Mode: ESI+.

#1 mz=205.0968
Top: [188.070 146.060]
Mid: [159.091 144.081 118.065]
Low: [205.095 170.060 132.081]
C11H12N2O2, seen as [M+H]+. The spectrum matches Tryptophan, NC(Cc1c[nH]c2ccccc12)C(=O)O (MSI level 2). Could also be O=C(O)CNCc1c[nH]c2ccccc12. Observed at 0.8 min.
Peak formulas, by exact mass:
205.095: C11H13N2O2+ (precursor)
188.070: C11H10NO2+
170.060: C11H8NO+
159.091: C10H11N2+
146.060: C9H8NO+
144.081: C10H10N+
132.081: C9H10N+
118.065: C8H8N+

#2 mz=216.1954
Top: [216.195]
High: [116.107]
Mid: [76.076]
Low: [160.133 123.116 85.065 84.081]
Composition C12H26NO2+; not identified further. (p = 1.00). Observed at 0.5 min.
Peak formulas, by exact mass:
216.195: C12H26NO2+ (precursor)
123.116: C9H15+
116.107: C6H14NO+
85.065: C5H9O+
84.081: C5H10N+
76.076: C3H10NO+

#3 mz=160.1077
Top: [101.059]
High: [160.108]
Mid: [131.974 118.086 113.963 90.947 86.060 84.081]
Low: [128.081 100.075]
Ion C6H14N3O2+, likely [M+H]+ of C6H13N3O2; structure open. Likely class: Carboxylic acids and derivatives. (p = 0.97). Observed at 0.4 min.
Candidates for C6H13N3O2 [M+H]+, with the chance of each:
Guanidinobutyric acid methyl ester, COC(=O)CCCNC(=N)N (0.37)
delta-guanidinovaleric acid, N=C(N)NCCCCC(=O)O (0.07)
something else (0.56)
Peak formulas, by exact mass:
160.108: C6H14N3O2+ (precursor)
128.081: C5H10N3O+
118.086: C5H12NO2+
101.059: C5H9O2+
86.060: C4H8NO+
84.081: C5H10N+

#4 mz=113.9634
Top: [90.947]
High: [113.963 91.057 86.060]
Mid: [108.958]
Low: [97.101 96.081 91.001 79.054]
Not annotated. Observed at 0.6 min.

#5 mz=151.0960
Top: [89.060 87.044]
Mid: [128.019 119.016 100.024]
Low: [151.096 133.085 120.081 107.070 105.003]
Composition C6H15O4+; not identified further. Likely class: Organooxygen compounds. (p = 1.00). Observed at 0.4 min.
Peak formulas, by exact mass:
151.096: C6H15O4+ (precursor)
89.060: C4H9O2+
87.044: C4H7O2+

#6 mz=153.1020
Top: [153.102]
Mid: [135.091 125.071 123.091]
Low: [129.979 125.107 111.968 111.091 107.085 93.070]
Composition C8H13N2O+; not identified further. (p = 0.97). Observed at 1.0 min.
Peak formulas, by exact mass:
153.102: C8H13N2O+ (precursor)
135.091: C8H11N2+
125.107: C7H13N2+
125.071: C6H9N2O+
123.091: C7H11N2+
111.091: C6H11N2+
93.070: C7H9+

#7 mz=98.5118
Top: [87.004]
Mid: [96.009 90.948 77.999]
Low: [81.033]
No confident match or formula. Observed at 0.8 min.

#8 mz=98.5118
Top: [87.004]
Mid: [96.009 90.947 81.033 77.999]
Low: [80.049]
No annotation. Observed at 0.7 min.

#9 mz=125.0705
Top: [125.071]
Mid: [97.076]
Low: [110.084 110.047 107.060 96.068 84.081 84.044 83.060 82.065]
Ion C6H9N2O+, likely [M+H]+ of C6H8N2O; structure open. (p = 0.92). Observed at 0.4 min.
Peak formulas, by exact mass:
125.071: C6H9N2O+ (precursor)
107.060: C6H7N2+
97.076: C5H9N2+
84.044: C4H6NO+
83.060: C4H7N2+
82.065: C5H8N+

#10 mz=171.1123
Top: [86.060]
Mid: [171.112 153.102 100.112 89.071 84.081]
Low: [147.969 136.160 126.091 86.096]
Composition C8H15N2O2+; not identified further. (p = 0.98). Observed at 0.4 min.
Peak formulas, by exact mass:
171.112: C8H15N2O2+ (precursor)
153.102: C8H13N2O+
100.112: C6H14N+
89.071: C3H9N2O+
86.060: C4H8NO+
84.081: C5H10N+

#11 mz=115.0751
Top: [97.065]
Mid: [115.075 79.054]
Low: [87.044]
Ion C6H11O2+, likely [M+H]+ of C6H10O2; structure open. (p = 0.95). Observed at 0.7 min.
Candidates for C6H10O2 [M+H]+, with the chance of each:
3-hexenoic acid, CCC=CCC(=O)O (0.19)
5-Hexanolide, CC1CCCC(=O)O1 (0.06)
Hexane-2,5-dione, CC(=O)CCC(C)=O (0.06)
4-Methyl-2-pentenoic acid, CC(C)C=CC(=O)O (0.05)
Cyclopentanecarboxylic acid, O=C(O)C1CCCC1 (0.04)
something else (0.60)
Peak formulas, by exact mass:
115.075: C6H11O2+ (precursor)
97.065: C6H9O+
79.054: C6H7+

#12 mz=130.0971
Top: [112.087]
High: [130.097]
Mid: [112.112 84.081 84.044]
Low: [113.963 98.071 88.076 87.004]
Composition C5H12N3O+; not identified further. (p = 1.00). Observed at 0.3 min.
Candidates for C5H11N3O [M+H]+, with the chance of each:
4-guanidinobutanal, N=C(N)NCCCC=O (0.25)
2-hydroxypyrrolidine-1-carboximidamide, N=C(N)N1CCCC1O (0.09)
CN1C(N)=NCCC1O (in silico) (0.04)
2-(4,5-dihydro-1H-imidazol-2-ylamino)ethanol, OCCNC1=NCCN1 (0.04)
2-(2-amino-4,5-dihydroimidazol-1-yl)ethanol, NC1=NCCN1CCO (0.04)
something else (0.54)
Peak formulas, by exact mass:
130.097: C5H12N3O+ (precursor)
112.087: C5H10N3+
88.076: C4H10NO+
84.044: C4H6NO+

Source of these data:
Organism: Homo sapiens
Acquired on: Q Exactive
Method: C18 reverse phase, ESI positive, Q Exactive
Material: tooth powder
Extract: methanol-water (1:1)
Clinical group: no disease reported
Study: phase2 1000 teeth
Accession: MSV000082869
